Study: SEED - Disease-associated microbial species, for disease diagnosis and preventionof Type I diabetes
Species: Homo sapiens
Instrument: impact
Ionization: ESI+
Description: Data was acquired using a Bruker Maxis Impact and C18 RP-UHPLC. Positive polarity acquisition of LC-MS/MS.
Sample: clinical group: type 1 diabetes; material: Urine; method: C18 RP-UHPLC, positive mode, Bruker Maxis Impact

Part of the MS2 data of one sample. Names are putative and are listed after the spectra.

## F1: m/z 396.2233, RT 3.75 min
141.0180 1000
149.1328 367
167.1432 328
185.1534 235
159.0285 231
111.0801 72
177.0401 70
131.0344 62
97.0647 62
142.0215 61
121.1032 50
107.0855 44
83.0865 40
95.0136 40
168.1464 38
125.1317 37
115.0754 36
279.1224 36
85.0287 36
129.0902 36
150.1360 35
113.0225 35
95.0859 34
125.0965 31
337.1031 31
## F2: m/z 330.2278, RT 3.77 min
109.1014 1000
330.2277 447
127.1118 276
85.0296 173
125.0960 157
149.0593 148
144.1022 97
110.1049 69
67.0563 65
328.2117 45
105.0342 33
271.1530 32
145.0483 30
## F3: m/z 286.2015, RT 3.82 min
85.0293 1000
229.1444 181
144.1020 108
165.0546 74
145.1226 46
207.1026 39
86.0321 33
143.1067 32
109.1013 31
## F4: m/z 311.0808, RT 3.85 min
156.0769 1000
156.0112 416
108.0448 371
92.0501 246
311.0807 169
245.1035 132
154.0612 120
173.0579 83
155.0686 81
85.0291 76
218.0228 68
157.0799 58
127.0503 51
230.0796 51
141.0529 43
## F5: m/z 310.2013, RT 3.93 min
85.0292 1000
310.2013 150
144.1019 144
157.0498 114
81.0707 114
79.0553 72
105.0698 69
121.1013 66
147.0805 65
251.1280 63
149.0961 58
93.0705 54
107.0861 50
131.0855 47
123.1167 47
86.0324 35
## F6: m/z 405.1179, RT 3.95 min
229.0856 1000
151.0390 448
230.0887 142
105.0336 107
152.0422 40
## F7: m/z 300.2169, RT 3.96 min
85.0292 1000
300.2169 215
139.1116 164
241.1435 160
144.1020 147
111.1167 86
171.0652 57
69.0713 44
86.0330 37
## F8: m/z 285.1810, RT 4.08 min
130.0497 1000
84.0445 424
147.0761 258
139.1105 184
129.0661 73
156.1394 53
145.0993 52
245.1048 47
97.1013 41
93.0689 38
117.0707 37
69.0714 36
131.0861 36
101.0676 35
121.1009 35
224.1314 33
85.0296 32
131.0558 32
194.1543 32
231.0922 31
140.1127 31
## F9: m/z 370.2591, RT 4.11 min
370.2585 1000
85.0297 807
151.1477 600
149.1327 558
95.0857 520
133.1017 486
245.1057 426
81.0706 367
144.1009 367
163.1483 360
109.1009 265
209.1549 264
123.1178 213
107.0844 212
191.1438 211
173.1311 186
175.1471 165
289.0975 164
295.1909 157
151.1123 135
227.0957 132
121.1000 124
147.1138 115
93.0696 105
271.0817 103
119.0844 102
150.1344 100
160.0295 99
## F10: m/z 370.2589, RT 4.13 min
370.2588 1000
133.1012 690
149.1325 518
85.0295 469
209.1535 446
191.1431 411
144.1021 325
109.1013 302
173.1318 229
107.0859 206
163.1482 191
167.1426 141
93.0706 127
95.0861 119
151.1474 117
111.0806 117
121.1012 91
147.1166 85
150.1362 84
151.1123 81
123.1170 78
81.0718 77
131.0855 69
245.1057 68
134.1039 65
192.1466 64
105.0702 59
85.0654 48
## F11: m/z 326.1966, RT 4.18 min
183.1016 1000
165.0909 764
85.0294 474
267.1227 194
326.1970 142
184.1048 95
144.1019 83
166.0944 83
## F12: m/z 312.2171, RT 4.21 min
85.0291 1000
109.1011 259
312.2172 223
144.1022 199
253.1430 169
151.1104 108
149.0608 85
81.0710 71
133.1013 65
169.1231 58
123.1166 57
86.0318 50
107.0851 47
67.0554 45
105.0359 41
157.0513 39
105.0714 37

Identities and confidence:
F1 (396.2233): Likely formula C17H30O9 ([M+NH4]+, ion C17H34NO9+). (p = 0.99).
Peaks: 97.0647 = C6H9O+; 107.0855 = C8H11+; 111.0801 = C7H11O+; 131.0344 = C5H7O4+; 141.0180 = C6H5O4+; 149.1328 = C11H17+; 159.0285 = C6H7O5+; 167.1432 = C11H19O+; 177.0401 = C6H9O6+; 185.1534 = C11H21O2+
F2 (330.2278): The ion is C17H32NO5+.
Peaks: 109.1014 = C8H13+; 125.0960 = C8H13O+; 127.1118 = C8H15O+; 144.1022 = C7H14NO2+ (C10H18O3 lost); 149.0593 = C9H9O2+ (C8H23NO3 lost); 330.2277 = precursor
F3 (286.2015): The ion is C15H28NO4+. Likely class: Fatty Acyls. (p = 1.00).
Peaks: 85.0293 = C4H5O2+; 144.1020 = C7H14NO2+ (C8H14O2 lost); 145.1226 = C8H17O2+ (C7H11NO2 lost); 229.1444 = C12H21O4+ (C3H7N lost)
F4 (311.0808): The ion is C12H15N4O4S+. (p = 1.00).
Peaks: 85.0291 = C4H5O2+; 92.0501 = C6H6N+; 108.0448 = C6H6NO+; 127.0503 = C5H7N2O2+ (C7H8N2O2S lost); 154.0612 = C6H8N3O2+ (C6H7NO2S lost); 156.0112 = C6H6NO2S+ (C6H9N3O2 lost); 156.0769 = C6H10N3O2+ (C6H5NO2S lost); 218.0228 = C6H8N3O4S+ (C6H7N lost); 245.1035 = C12H13N4O2+ (H2O2S lost); 311.0807 = precursor
F5 (310.2013): CAR 10:3, C17H27NO4, [M+H]+; acylcarnitine by its class-specific fragments.
Peaks: 79.0553 = C6H7+; 81.0707 = C6H9+; 85.0292 = C4H5O2+; 93.0705 = C7H9+; 105.0698 = C8H9+; 107.0861 = C8H11+; 121.1013 = C9H13+ (C8H15NO4 lost); 123.1167 = C9H15+ (C8H13NO4 lost); 131.0855 = C10H11+ (C7H17NO4 lost); 144.1019 = C7H14NO2+ (C10H14O2 lost); 147.0805 = C10H11O+ (C7H17NO3 lost); 149.0961 = C10H13O+ (C7H15NO3 lost); 157.0498 = C7H9O4+ (C10H19N lost); 251.1280 = C14H19O4+ (C3H9N lost); 310.2013 = precursor
F6 (405.1179): Likely formula C20H20O9 ([M+H]+, ion C20H21O9+).
Peaks: 105.0336 = C7H5O+; 151.0390 = C8H7O3+; 229.0856 = C14H13O3+ (C6H8O6 lost)
Candidates for C20H20O9 [M+H]+, with the chance of each: 0.20 COc1ccc(C(=O)c2ccccc2)c(OC2OC(C(=O)O)C(O)C(O)C2O)c1 (in silico); 0.80 something else
F7 (300.2169): Lipid: CAR 9:1 (C16H29NO4, [M+H]+).
Peaks: 85.0292 = C4H5O2+; 111.1167 = C8H15+ (C8H15NO4 lost); 139.1116 = C9H15O+ (C7H15NO3 lost); 144.1020 = C7H14NO2+ (C9H16O2 lost); 171.0652 = C8H11O4+ (C8H19N lost); 241.1435 = C13H21O4+ (C3H9N lost); 300.2169 = precursor
F8 (285.1810): The ion is C14H25N2O4+. Likely class: Carboxylic acids and derivatives.
Peaks: 84.0445 = C4H6NO+; 97.1013 = C7H13+ (C7H12N2O4 lost); 129.0661 = C5H9N2O2+ (C9H16O2 lost); 130.0497 = C5H8NO3+ (C9H17NO lost); 147.0761 = C5H11N2O3+ (C9H14O lost); 156.1394 = C9H18NO+ (C5H7NO3 lost)
F9 (370.2591): Fragments are those of a acylcarnitine. Mass fits CAR 13:2;O, C20H35NO5, as [M+H]+.
Peaks: 81.0706 = C6H9+; 93.0696 = C7H9+; 95.0857 = C7H11+; 109.1009 = C8H13+; 123.1178 = C9H15+; 133.1017 = C10H13+; 149.1327 = C11H17+; 151.1123 = C10H15O+; 151.1477 = C11H19+; 163.1483 = C12H19+; 191.1438 = C13H19O+ (C7H17NO4 lost); 209.1549 = C13H21O2+ (C7H15NO3 lost); 295.1909 = C17H27O4+ (C3H9NO lost); 370.2585 = precursor
F10 (370.2589): Fragments are those of a acylcarnitine. Mass fits CAR 13:2;O, C20H35NO5, as [M+H]+.
Peaks: 85.0295 = C4H5O2+; 85.0654 = C5H9O+; 93.0706 = C7H9+; 95.0861 = C7H11+; 105.0702 = C8H9+; 107.0859 = C8H11+; 109.1013 = C8H13+; 111.0806 = C7H11O+; 121.1012 = C9H13+; 123.1170 = C9H15+; 131.0855 = C10H11+; 133.1012 = C10H13+; 144.1021 = C7H14NO2+; 147.1166 = C11H15+; 149.1325 = C11H17+; 151.1123 = C10H15O+; 163.1482 = C12H19+; 167.1426 = C11H19O+; 191.1431 = C13H19O+ (C7H17NO4 lost); 209.1535 = C13H21O2+ (C7H15NO3 lost); 370.2588 = precursor
F11 (326.1966): Level 3: CAR 10:3;O | C17H27NO5 | [M+H]+.
Peaks: 85.0294 = C4H5O2+; 144.1019 = C7H14NO2+ (C10H14O3 lost); 165.0909 = C10H13O2+ (C7H15NO3 lost); 183.1016 = C10H15O3+ (C7H13NO2 lost); 267.1227 = C14H19O5+ (C3H9N lost); 326.1970 = precursor
F12 (312.2171): Level 3: CAR 10:2 | C17H29NO4 | [M+H]+.
Peaks: 81.0710 = C6H9+; 85.0291 = C4H5O2+; 107.0851 = C8H11+; 109.1011 = C8H13+; 123.1166 = C9H15+ (C8H15NO4 lost); 133.1013 = C10H13+ (C7H17NO4 lost); 144.1022 = C7H14NO2+ (C10H16O2 lost); 149.0608 = C9H9O2+ (C8H21NO2 lost); 169.1231 = C10H17O2+ (C7H13NO2 lost); 253.1430 = C14H21O4+ (C3H9N lost); 312.2172 = precursor
